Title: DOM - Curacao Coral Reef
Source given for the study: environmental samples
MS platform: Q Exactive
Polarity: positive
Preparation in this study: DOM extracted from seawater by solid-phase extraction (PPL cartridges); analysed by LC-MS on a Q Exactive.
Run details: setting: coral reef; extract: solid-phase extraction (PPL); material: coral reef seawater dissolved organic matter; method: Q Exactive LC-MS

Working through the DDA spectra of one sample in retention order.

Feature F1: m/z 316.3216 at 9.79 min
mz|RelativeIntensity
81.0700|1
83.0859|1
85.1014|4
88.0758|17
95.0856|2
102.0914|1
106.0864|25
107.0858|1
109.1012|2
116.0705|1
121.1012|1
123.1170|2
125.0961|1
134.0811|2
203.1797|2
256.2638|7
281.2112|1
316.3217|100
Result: The ion is C19H42NO2+. Confidence 1.00.
Peaks:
  81.0700 = C6H9+
  83.0859 = C6H11+
  85.1014 = C6H13+
  95.0856 = C7H11+
  109.1012 = C8H13+
  121.1012 = C9H13+ (C10H29NO2 lost)
  123.1170 = C9H15+ (C10H27NO2 lost)
  256.2638 = C16H34NO+ (C3H8O lost)
  316.3217 = precursor

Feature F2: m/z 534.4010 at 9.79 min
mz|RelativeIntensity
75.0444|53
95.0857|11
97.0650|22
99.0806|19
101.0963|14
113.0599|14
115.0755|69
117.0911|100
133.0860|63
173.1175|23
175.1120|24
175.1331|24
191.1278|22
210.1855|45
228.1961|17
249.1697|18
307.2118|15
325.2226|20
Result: The ion is C28H56NO8+. Confidence 0.95.
Peaks:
  75.0444 = C3H7O2+
  95.0857 = C7H11+
  97.0650 = C6H9O+
  99.0806 = C6H11O+
  101.0963 = C6H13O+
  113.0599 = C6H9O2+
  115.0755 = C6H11O2+
  117.0911 = C6H13O2+
  173.1175 = C9H17O3+
  175.1120 = C12H15O+
  175.1331 = C9H19O3+
  191.1278 = C9H19O4+
  210.1855 = C13H24NO+
  228.1961 = C13H26NO2+
  249.1697 = C12H25O5+
  307.2118 = C15H31O6+
  325.2226 = C15H33O7+

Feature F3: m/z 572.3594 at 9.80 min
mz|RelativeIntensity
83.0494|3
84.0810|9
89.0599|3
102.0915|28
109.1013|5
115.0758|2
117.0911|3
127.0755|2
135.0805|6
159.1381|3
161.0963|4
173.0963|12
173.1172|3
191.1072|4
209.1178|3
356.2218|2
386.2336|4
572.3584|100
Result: Best ion formula, uncertain: C33H50NO7+. Confidence 0.72.
Peaks:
  83.0494 = C5H7O+
  84.0810 = C5H10N+
  102.0915 = C5H12NO+
  109.1013 = C8H13+
  115.0758 = C6H11O2+
  117.0911 = C6H13O2+
  127.0755 = C7H11O2+
  135.0805 = C9H11O+
  159.1381 = C9H19O2+
  161.0963 = C11H13O+
  173.0963 = C12H13O+
  173.1172 = C9H17O3+
  191.1072 = C12H15O2+
  209.1178 = C12H17O3+
  356.2218 = C22H30NO3+
  386.2336 = C23H32NO4+ (C10H18O3 lost)
  572.3584 = precursor

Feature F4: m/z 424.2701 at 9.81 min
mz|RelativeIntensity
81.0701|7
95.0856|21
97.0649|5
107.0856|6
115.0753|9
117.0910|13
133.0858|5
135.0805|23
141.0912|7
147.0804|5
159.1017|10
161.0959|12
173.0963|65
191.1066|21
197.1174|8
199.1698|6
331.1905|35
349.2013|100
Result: The ion is C23H38NO6+. Confidence 0.98.
Peaks:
  81.0701 = C6H9+
  95.0856 = C7H11+
  97.0649 = C6H9O+
  107.0856 = C8H11+
  115.0753 = C6H11O2+
  117.0910 = C6H13O2+
  135.0805 = C9H11O+
  141.0912 = C8H13O2+
  147.0804 = C10H11O+
  159.1017 = C8H15O3+
  161.0959 = C11H13O+
  173.0963 = C12H13O+
  191.1066 = C12H15O2+
  197.1174 = C11H17O3+
  199.1698 = C12H23O2+
  331.1905 = C20H27O4+ (C3H11NO2 lost)
  349.2013 = C20H29O5+ (C3H9NO lost)

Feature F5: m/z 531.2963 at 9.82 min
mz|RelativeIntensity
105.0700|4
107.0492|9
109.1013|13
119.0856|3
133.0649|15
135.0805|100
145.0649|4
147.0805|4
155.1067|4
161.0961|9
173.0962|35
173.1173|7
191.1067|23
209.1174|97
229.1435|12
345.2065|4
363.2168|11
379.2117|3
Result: The ion is C30H43O8+. Likely class: Benzene and substituted derivatives. Confidence 0.99.
Peaks:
  107.0492 = C7H7O+
  109.1013 = C8H13+
  133.0649 = C9H9O+
  135.0805 = C9H11O+
  155.1067 = C9H15O2+
  161.0961 = C11H13O+
  173.0962 = C12H13O+
  173.1173 = C9H17O3+
  191.1067 = C12H15O2+
  209.1174 = C12H17O3+
  229.1435 = C12H21O4+
  345.2065 = C21H29O4+ (C9H14O4 lost)
  363.2168 = C21H31O5+ (C9H12O3 lost)

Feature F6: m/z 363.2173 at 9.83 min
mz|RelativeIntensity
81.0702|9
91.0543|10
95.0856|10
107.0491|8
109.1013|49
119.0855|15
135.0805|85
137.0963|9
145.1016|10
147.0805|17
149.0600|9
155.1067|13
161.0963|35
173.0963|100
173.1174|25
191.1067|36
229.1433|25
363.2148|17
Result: The ion is C21H31O5+. Confidence 1.00.
Peaks:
  81.0702 = C6H9+
  91.0543 = C7H7+
  95.0856 = C7H11+
  107.0491 = C7H7O+
  109.1013 = C8H13+
  119.0855 = C9H11+
  135.0805 = C9H11O+
  137.0963 = C9H13O+
  145.1016 = C11H13+
  147.0805 = C10H11O+
  149.0600 = C9H9O2+
  155.1067 = C9H15O2+
  161.0963 = C11H13O+
  173.0963 = C12H13O+ (C9H18O4 lost)
  173.1174 = C9H17O3+ (C12H14O2 lost)
  191.1067 = C12H15O2+ (C9H16O3 lost)
  229.1433 = C12H21O4+ (C9H10O lost)
  363.2148 = precursor

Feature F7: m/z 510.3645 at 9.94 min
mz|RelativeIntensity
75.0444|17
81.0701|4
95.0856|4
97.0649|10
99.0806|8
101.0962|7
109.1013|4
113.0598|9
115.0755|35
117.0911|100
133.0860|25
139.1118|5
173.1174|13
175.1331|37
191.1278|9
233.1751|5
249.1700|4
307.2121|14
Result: C25H52NO9+; most likely C25H48O9 as [M+NH4]+. No structure assigned. Confidence 0.96.
Peaks:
  75.0444 = C3H7O2+
  81.0701 = C6H9+
  97.0649 = C6H9O+
  99.0806 = C6H11O+
  101.0962 = C6H13O+
  113.0598 = C6H9O2+
  115.0755 = C6H11O2+
  117.0911 = C6H13O2+
  133.0860 = C6H13O3+
  139.1118 = C9H15O+
  173.1174 = C9H17O3+
  175.1331 = C9H19O3+
  191.1278 = C9H19O4+
  233.1751 = C12H25O4+
  249.1700 = C12H25O5+
  307.2121 = C15H31O6+

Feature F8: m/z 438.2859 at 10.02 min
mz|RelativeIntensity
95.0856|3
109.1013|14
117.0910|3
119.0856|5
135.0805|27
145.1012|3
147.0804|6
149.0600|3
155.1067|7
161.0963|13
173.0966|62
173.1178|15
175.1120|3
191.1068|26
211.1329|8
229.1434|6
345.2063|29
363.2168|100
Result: C24H40NO6+; most likely C24H36O6 as [M+NH4]+. No structure assigned. Confidence 0.98.
Peaks:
  109.1013 = C8H13+
  119.0856 = C9H11+
  135.0805 = C9H11O+
  147.0804 = C10H11O+
  155.1067 = C9H15O2+
  161.0963 = C11H13O+
  173.0966 = C12H13O+
  173.1178 = C9H17O3+
  191.1068 = C12H15O2+
  211.1329 = C12H19O3+
  229.1434 = C12H21O4+
  345.2063 = C21H29O4+ (C3H11NO2 lost)
  363.2168 = C21H31O5+ (C3H9NO lost)

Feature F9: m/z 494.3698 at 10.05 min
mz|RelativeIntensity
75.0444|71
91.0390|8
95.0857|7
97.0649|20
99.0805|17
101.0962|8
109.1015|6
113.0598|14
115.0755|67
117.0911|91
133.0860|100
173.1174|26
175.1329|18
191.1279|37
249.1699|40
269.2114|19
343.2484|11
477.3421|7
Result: C25H52NO8+; most likely C25H48O8 as [M+NH4]+. No structure assigned. Confidence 0.95.
Peaks:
  75.0444 = C3H7O2+
  91.0390 = C3H7O3+
  95.0857 = C7H11+
  97.0649 = C6H9O+
  99.0805 = C6H11O+
  101.0962 = C6H13O+
  109.1015 = C8H13+
  113.0598 = C6H9O2+
  115.0755 = C6H11O2+
  117.0911 = C6H13O2+
  133.0860 = C6H13O3+
  173.1174 = C9H17O3+
  175.1329 = C9H19O3+
  191.1279 = C9H19O4+
  249.1699 = C12H25O5+
  269.2114 = C16H29O3+
  477.3421 = C25H49O8+ (NH3 lost)

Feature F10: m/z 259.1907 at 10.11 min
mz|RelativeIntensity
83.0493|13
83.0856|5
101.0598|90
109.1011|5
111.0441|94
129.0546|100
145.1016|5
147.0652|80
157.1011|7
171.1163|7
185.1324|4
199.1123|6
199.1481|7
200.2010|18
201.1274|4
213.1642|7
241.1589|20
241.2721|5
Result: C14H27O4+; most likely C14H26O4 as [M+H]+. No structure assigned. Confidence 0.99.
Peaks:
  83.0493 = C5H7O+ (C9H20O3 lost)
  83.0856 = C6H11+ (C8H16O4 lost)
  101.0598 = C5H9O2+ (C9H18O2 lost)
  109.1011 = C8H13+ (C6H14O4 lost)
  111.0441 = C6H7O2+ (C8H20O2 lost)
  129.0546 = C6H9O3+ (C8H18O lost)
  145.1016 = C11H13+ (C3H14O4 lost)
  147.0652 = C6H11O4+ (C8H16 lost)
  157.1011 = C12H13+ (C2H14O4 lost)
  171.1163 = C13H15+ (CH12O4 lost)

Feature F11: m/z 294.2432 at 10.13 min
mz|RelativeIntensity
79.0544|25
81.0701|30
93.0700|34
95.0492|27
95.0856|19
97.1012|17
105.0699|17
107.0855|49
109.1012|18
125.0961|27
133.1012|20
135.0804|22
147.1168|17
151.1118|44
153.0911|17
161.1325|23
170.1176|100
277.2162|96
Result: The ion is C18H32NO2+. Confidence 0.98.
Peaks:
  79.0544 = C6H7+
  81.0701 = C6H9+
  93.0700 = C7H9+
  95.0492 = C6H7O+ (C12H25NO lost)
  95.0856 = C7H11+ (C11H21NO2 lost)
  97.1012 = C7H13+ (C11H19NO2 lost)
  105.0699 = C8H9+ (C10H23NO2 lost)
  107.0855 = C8H11+ (C10H21NO2 lost)
  109.1012 = C8H13+ (C10H19NO2 lost)
  125.0961 = C8H13O+ (C10H19NO lost)
  133.1012 = C10H13+ (C8H19NO2 lost)
  135.0804 = C9H11O+ (C9H21NO lost)
  147.1168 = C11H15+ (C7H17NO2 lost)
  151.1118 = C10H15O+ (C8H17NO lost)
  153.0911 = C9H13O2+ (C9H19N lost)
  161.1325 = C12H17+ (C6H15NO2 lost)
  170.1176 = C9H16NO2+ (C9H16 lost)
  277.2162 = C18H29O2+ (NH3 lost)

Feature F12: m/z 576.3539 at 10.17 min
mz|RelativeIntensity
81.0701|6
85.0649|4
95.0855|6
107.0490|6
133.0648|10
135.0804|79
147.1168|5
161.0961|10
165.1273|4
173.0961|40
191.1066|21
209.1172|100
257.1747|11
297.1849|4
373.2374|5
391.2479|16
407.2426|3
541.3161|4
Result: C32H50NO8+; most likely C32H46O8 as [M+NH4]+. No structure assigned. Likely class: Benzene and substituted derivatives. Confidence 1.00.
Chance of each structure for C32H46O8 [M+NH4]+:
  CC(C)(c1ccc(OCC(O)CO)cc1)c1ccc(OCC(O)COC(=O)CCCCCCCCC2CO2)cc1 (in silico): 0.16
  not listed: 0.84
Peaks:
  81.0701 = C6H9+
  95.0855 = C7H11+
  107.0490 = C7H7O+
  133.0648 = C9H9O+
  135.0804 = C9H11O+
  147.1168 = C11H15+
  161.0961 = C11H13O+
  165.1273 = C11H17O+
  173.0961 = C12H13O+
  191.1066 = C12H15O2+
  209.1172 = C12H17O3+
  257.1747 = C14H25O4+
  373.2374 = C23H33O4+
  391.2479 = C23H35O5+ (C9H15NO3 lost)

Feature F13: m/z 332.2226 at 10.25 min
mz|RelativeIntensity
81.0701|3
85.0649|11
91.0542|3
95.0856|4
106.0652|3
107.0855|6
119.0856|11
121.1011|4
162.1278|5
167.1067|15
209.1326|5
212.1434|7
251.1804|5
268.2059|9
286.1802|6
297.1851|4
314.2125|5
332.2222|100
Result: The ion is C20H30NO3+. Confidence 1.00.
Peaks:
  81.0701 = C6H9+
  85.0649 = C5H9O+
  91.0542 = C7H7+
  95.0856 = C7H11+
  106.0652 = C7H8N+
  107.0855 = C8H11+
  119.0856 = C9H11+
  121.1011 = C9H13+
  162.1278 = C11H16N+ (C9H14O3 lost)
  167.1067 = C10H15O2+ (C10H15NO lost)
  212.1434 = C15H18N+ (C5H12O3 lost)
  251.1804 = C19H23+ (CH7NO3 lost)
  268.2059 = C19H26N+ (CH2O2 + H2O lost)
  286.1802 = C18H24NO2+ (C2H6O lost)
  297.1851 = C20H25O2+ (H2O + NH3 lost)
  314.2125 = C20H28NO2+ (H2O lost)
  332.2222 = precursor

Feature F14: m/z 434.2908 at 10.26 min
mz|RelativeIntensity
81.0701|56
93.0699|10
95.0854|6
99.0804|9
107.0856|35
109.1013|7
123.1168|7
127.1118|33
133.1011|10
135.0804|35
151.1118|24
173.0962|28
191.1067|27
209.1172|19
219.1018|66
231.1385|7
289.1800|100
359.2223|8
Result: The ion is C25H40NO5+. Confidence 0.98.
Peaks:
  81.0701 = C6H9+
  93.0699 = C7H9+
  95.0854 = C7H11+
  99.0804 = C6H11O+
  107.0856 = C8H11+
  109.1013 = C8H13+
  123.1168 = C9H15+
  127.1118 = C8H15O+
  133.1011 = C10H13+
  135.0804 = C9H11O+
  151.1118 = C10H15O+
  173.0962 = C12H13O+
  191.1067 = C12H15O2+
  209.1172 = C12H17O3+
  219.1018 = C13H15O3+
  231.1385 = C15H19O2+
  289.1800 = C18H25O3+ (C7H15NO2 lost)
  359.2223 = C22H31O4+ (C3H9NO lost)

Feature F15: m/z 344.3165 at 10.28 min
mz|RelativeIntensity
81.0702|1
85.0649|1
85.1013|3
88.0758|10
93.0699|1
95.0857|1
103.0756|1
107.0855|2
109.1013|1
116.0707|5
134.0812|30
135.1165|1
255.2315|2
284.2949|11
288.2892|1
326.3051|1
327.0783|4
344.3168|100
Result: C20H42NO3+; most likely C20H41NO3 as [M+H]+. No structure assigned. Confidence 0.81.
Peaks:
  85.1013 = C6H13+
  88.0758 = C4H10NO+
  95.0857 = C7H11+
  107.0855 = C8H11+
  109.1013 = C8H13+
  116.0707 = C5H10NO2+
  134.0812 = C5H12NO3+
  255.2315 = C16H31O2+ (C4H11NO lost)
  284.2949 = C18H38NO+ (C2H4O2 lost)
  344.3168 = precursor

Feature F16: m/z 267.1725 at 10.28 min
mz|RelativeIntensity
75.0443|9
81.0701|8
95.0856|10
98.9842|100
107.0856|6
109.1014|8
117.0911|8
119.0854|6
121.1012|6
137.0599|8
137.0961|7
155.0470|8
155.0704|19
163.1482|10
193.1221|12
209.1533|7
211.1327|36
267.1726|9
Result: C12H28O4P+; most likely C12H27O4P as [M+H]+. No structure assigned. Likely class: Organic phosphoric acids and derivatives. Confidence 0.94.
Chance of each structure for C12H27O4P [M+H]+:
  Tributyl phosphate, CCCCOP(=O)(OCCCC)OCCCC: 0.43
  Triisobutyl phosphate, CC(C)COP(=O)(OCC(C)C)OCC(C)C: 0.05
  not listed: 0.52
Peaks:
  81.0701 = C6H9+ (C6H19O4P lost)
  95.0856 = C7H11+ (C5H17O4P lost)
  98.9842 = H4O4P+ (C12H24 lost)
  107.0856 = C8H11+ (C4H17O4P lost)
  109.1014 = C8H13+ (C4H15O4P lost)
  119.0854 = C9H11+ (C3H17O4P lost)
  121.1012 = C9H13+ (C3H15O4P lost)
  137.0961 = C9H13O+ (C3H15O3P lost)
  155.0470 = C4H12O4P+ (C8H16 lost)
  163.1482 = C12H19+ (H9O4P lost)
  267.1726 = precursor

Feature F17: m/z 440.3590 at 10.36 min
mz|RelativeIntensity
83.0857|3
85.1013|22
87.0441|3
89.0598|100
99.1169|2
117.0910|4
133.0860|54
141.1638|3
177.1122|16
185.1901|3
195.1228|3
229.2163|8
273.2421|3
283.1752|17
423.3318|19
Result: C22H50NO7+; most likely C22H46O7 as [M+NH4]+. No structure assigned. Likely class: Organooxygen compounds. Confidence 0.99.
Chance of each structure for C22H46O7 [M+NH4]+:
  CCCCCCCCCCOCCOCCOCCOCCOCCOCCO: 0.45
  CC(C)CCCCCCCOCCOCCOCCOCCOCCOCCO: 0.06
  not listed: 0.49
Peaks:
  85.1013 = C6H13+
  89.0598 = C4H9O2+
  117.0910 = C6H13O2+
  133.0860 = C6H13O3+
  177.1122 = C8H17O4+
  229.2163 = C14H29O2+
  283.1752 = C12H27O7+ (C10H23N lost)
  423.3318 = C22H47O7+ (NH3 lost)

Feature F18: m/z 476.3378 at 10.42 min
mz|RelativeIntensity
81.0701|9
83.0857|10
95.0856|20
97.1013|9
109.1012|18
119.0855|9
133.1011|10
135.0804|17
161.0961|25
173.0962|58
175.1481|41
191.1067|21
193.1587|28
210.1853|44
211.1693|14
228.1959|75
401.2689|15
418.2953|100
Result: The ion is C28H46NO5+. Confidence 0.98.
Peaks:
  81.0701 = C6H9+
  83.0857 = C6H11+
  95.0856 = C7H11+
  97.1013 = C7H13+
  109.1012 = C8H13+
  119.0855 = C9H11+
  133.1011 = C10H13+
  135.0804 = C9H11O+
  161.0961 = C11H13O+
  173.0962 = C12H13O+
  175.1481 = C13H19+
  191.1067 = C12H15O2+
  193.1587 = C13H21O+
  210.1853 = C13H24NO+
  211.1693 = C13H23O2+
  228.1959 = C13H26NO2+
  401.2689 = C25H37O4+ (C3H9NO lost)
  418.2953 = C25H40NO4+ (C3H6O lost)

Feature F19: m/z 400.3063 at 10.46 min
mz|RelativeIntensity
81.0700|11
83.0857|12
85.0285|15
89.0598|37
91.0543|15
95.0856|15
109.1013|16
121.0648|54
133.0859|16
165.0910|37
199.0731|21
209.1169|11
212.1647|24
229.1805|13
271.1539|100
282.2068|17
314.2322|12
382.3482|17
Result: The ion is C22H42NO5+. Confidence 1.00.
Peaks:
  81.0700 = C6H9+
  83.0857 = C6H11+
  85.0285 = C4H5O2+
  91.0543 = C7H7+
  95.0856 = C7H11+
  109.1013 = C8H13+
  121.0648 = C8H9O+
  165.0910 = C10H13O2+
  209.1169 = C12H17O3+ (C10H25NO2 lost)
  212.1647 = C12H22NO2+ (C10H20O3 lost)
  229.1805 = C13H25O3+ (C9H17NO2 lost)
  271.1539 = C14H23O5+ (C8H19N lost)
  282.2068 = C16H28NO3+ (C6H14O2 lost)
  314.2322 = C17H32NO4+ (C5H10O lost)

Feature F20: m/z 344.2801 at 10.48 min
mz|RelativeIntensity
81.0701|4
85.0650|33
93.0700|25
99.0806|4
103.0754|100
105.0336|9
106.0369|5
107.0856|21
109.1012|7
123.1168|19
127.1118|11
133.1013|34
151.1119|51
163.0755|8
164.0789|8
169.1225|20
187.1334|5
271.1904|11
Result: The ion is C19H38NO4+. Confidence 0.97.
Peaks:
  81.0701 = C6H9+
  85.0650 = C5H9O+
  93.0700 = C7H9+
  99.0806 = C6H11O+
  103.0754 = C5H11O2+
  105.0336 = C7H5O+
  107.0856 = C8H11+
  109.1012 = C8H13+
  123.1168 = C9H15+
  127.1118 = C8H15O+
  133.1013 = C10H13+
  151.1119 = C10H15O+ (C9H23NO3 lost)
  163.0755 = C10H11O2+ (C9H27NO2 lost)
  169.1225 = C10H17O2+ (C9H21NO2 lost)
  187.1334 = C10H19O3+ (C9H19NO lost)
  271.1904 = C15H27O4+ (C4H11N lost)

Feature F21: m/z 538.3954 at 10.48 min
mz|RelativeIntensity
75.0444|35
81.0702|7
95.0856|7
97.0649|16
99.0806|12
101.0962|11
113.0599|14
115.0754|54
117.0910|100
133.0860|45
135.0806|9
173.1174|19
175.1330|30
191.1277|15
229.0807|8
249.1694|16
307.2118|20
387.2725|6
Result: C27H56NO9+; most likely C27H52O9 as [M+NH4]+. No structure assigned. Confidence 0.90.
Peaks:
  75.0444 = C3H7O2+
  81.0702 = C6H9+
  95.0856 = C7H11+
  97.0649 = C6H9O+
  99.0806 = C6H11O+
  101.0962 = C6H13O+
  113.0599 = C6H9O2+
  115.0754 = C6H11O2+
  117.0910 = C6H13O2+
  133.0860 = C6H13O3+
  135.0806 = C9H11O+
  173.1174 = C9H17O3+
  175.1330 = C9H19O3+
  191.1277 = C9H19O4+
  249.1694 = C12H25O5+
  307.2118 = C15H31O6+

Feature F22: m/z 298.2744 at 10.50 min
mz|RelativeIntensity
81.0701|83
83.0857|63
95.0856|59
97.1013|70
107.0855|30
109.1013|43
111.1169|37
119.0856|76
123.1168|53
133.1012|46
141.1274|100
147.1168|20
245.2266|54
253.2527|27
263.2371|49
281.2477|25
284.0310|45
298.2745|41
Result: The ion is C18H36NO2+. Likely class: Fatty Acyls. Confidence 1.00.
Peaks:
  81.0701 = C6H9+
  83.0857 = C6H11+
  95.0856 = C7H11+
  97.1013 = C7H13+
  107.0855 = C8H11+ (C10H25NO2 lost)
  109.1013 = C8H13+ (C10H23NO2 lost)
  111.1169 = C8H15+ (C10H21NO2 lost)
  119.0856 = C9H11+ (C9H25NO2 lost)
  123.1168 = C9H15+ (C9H21NO2 lost)
  133.1012 = C10H13+ (C8H23NO2 lost)
  141.1274 = C9H17O+ (C9H19NO lost)
  147.1168 = C11H15+ (C7H21NO2 lost)
  245.2266 = C18H29+ (2 H2O + NH3 lost)
  253.2527 = C17H33O+ (CH3NO lost)
  263.2371 = C18H31O+ (H2O + NH3 lost)
  281.2477 = C18H33O2+ (NH3 lost)
  298.2745 = precursor

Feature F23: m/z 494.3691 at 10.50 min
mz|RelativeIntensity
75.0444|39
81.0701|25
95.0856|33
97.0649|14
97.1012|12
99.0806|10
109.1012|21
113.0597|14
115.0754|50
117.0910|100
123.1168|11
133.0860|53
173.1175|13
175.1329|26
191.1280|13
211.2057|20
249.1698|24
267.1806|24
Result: C25H52NO8+; most likely C25H48O8 as [M+NH4]+. No structure assigned. Confidence 0.93.
Peaks:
  75.0444 = C3H7O2+
  81.0701 = C6H9+
  95.0856 = C7H11+
  97.0649 = C6H9O+
  97.1012 = C7H13+
  99.0806 = C6H11O+
  109.1012 = C8H13+
  113.0597 = C6H9O2+
  115.0754 = C6H11O2+
  117.0910 = C6H13O2+
  123.1168 = C9H15+
  133.0860 = C6H13O3+
  173.1175 = C9H17O3+
  175.1329 = C9H19O3+
  191.1280 = C9H19O4+
  211.2057 = C14H27O+
  249.1698 = C12H25O5+
  267.1806 = C12H27O6+

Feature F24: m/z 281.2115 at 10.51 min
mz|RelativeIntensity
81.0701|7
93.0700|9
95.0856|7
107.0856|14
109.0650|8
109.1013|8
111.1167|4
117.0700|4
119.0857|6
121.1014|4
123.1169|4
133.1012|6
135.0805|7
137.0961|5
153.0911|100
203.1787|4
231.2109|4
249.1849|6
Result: The ion is C17H29O3+. Confidence 1.00.
Peaks:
  81.0701 = C6H9+
  93.0700 = C7H9+ (C10H20O3 lost)
  95.0856 = C7H11+ (C10H18O3 lost)
  107.0856 = C8H11+ (C9H18O3 lost)
  109.0650 = C7H9O+ (C10H20O2 lost)
  109.1013 = C8H13+ (C9H16O3 lost)
  111.1167 = C8H15+ (C9H14O3 lost)
  117.0700 = C9H9+ (C8H20O3 lost)
  119.0857 = C9H11+ (C8H18O3 lost)
  123.1169 = C9H15+ (C8H14O3 lost)
  133.1012 = C10H13+ (C7H16O3 lost)
  135.0805 = C9H11O+ (C8H18O2 lost)
  137.0961 = C9H13O+ (C8H16O2 lost)
  153.0911 = C9H13O2+ (C8H16O lost)
  203.1787 = C15H23+ (C2H6O3 lost)
  249.1849 = C16H25O2+ (CH4O lost)

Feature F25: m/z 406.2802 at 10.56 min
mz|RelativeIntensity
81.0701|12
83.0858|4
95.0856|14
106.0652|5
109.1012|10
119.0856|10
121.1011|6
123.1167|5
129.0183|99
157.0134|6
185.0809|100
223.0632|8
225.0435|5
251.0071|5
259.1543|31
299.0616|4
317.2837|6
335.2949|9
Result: C20H40NO7+; most likely C20H36O7 as [M+NH4]+. No structure assigned. Likely class: Carboxylic acids and derivatives. Confidence 0.94.
Chance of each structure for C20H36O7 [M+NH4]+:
  CCCCCCOC(=O)C(O)(CC(=O)OCCCC)CC(=O)OCCCC: 0.28
  CCCCCCOC(=O)CC(O)(CC(=O)OCCCC)C(=O)OCCCC (in silico): 0.15
  tributyl 2-ethoxypropane-1,2,3-tricarboxylate, CCCCOC(=O)CC(CC(=O)OCCCC)(OCC)C(=O)OCCCC: 0.04
  not listed: 0.53
Peaks:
  81.0701 = C6H9+
  83.0858 = C6H11+
  95.0856 = C7H11+
  109.1012 = C8H13+
  119.0856 = C9H11+
  121.1011 = C9H13+
  123.1167 = C9H15+
  129.0183 = C5H5O4+
  157.0134 = C6H5O5+
  185.0809 = C9H13O4+
  259.1543 = C13H23O5+ (C7H17NO2 lost)

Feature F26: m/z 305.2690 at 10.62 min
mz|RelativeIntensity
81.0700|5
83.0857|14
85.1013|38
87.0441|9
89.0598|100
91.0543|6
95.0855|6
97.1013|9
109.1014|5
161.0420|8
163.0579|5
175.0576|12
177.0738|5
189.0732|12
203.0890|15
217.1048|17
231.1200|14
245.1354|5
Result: C17H37O4+; most likely C17H36O4 as [M+H]+. No structure assigned. Likely class: Organooxygen compounds. Confidence 0.97.
Peaks:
  81.0700 = C6H9+
  83.0857 = C6H11+
  85.1013 = C6H13+
  87.0441 = C4H7O2+
  91.0543 = C7H7+
  95.0855 = C7H11+
  97.1013 = C7H13+
  109.1014 = C8H13+ (C9H24O4 lost)

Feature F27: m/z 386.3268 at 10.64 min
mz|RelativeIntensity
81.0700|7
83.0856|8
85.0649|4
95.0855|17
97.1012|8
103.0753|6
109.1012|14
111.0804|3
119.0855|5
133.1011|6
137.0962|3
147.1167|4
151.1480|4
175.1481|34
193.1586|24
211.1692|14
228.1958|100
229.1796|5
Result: Best ion formula, uncertain: C22H44NO4+. Confidence 0.84.
Peaks:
  81.0700 = C6H9+
  83.0856 = C6H11+
  95.0855 = C7H11+
  97.1012 = C7H13+
  103.0753 = C5H11O2+
  109.1012 = C8H13+
  119.0855 = C9H11+
  133.1011 = C10H13+
  151.1480 = C11H19+
  175.1481 = C13H19+
  193.1586 = C13H21O+ (C9H23NO3 lost)
  211.1692 = C13H23O2+ (C9H21NO2 lost)
  228.1958 = C13H26NO2+ (C9H18O2 lost)
  229.1796 = C13H25O3+ (C9H19NO lost)

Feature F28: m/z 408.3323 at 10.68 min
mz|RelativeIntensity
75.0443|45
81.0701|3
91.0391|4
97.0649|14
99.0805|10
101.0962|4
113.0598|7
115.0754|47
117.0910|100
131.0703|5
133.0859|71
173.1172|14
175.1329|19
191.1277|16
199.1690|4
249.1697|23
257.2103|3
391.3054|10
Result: C21H46NO6+; most likely C21H42O6 as [M+NH4]+. No structure assigned. Confidence 0.98.
Peaks:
  75.0443 = C3H7O2+
  97.0649 = C6H9O+
  99.0805 = C6H11O+
  101.0962 = C6H13O+
  113.0598 = C6H9O2+
  115.0754 = C6H11O2+
  117.0910 = C6H13O2+
  131.0703 = C6H11O3+
  173.1172 = C9H17O3+
  175.1329 = C9H19O3+
  191.1277 = C9H19O4+
  199.1690 = C12H23O2+
  249.1697 = C12H25O5+ (C9H21NO lost)
  391.3054 = C21H43O6+ (NH3 lost)

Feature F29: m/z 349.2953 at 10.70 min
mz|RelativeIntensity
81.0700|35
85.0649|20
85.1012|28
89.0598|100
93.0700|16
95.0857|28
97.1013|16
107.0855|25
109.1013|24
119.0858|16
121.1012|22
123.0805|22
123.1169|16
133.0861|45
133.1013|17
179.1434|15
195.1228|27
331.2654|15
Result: C19H41O5+; most likely C19H40O5 as [M+H]+. No structure assigned. Likely class: Organooxygen compounds. Confidence 0.96.
Chance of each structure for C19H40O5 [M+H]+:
  2-[2-[2-(2-undecoxyethoxy)ethoxy]ethoxy]ethanol, CCCCCCCCCCCOCCOCCOCCOCCO: 0.11
  not listed: 0.89
Peaks:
  81.0700 = C6H9+
  85.0649 = C5H9O+
  85.1012 = C6H13+
  93.0700 = C7H9+
  95.0857 = C7H11+
  97.1013 = C7H13+
  107.0855 = C8H11+
  109.1013 = C8H13+
  119.0858 = C9H11+
  121.1012 = C9H13+
  123.0805 = C8H11O+
  123.1169 = C9H15+
  133.1013 = C10H13+
  179.1434 = C12H19O+ (C7H22O4 lost)
  195.1228 = C8H19O5+ (C11H22 lost)
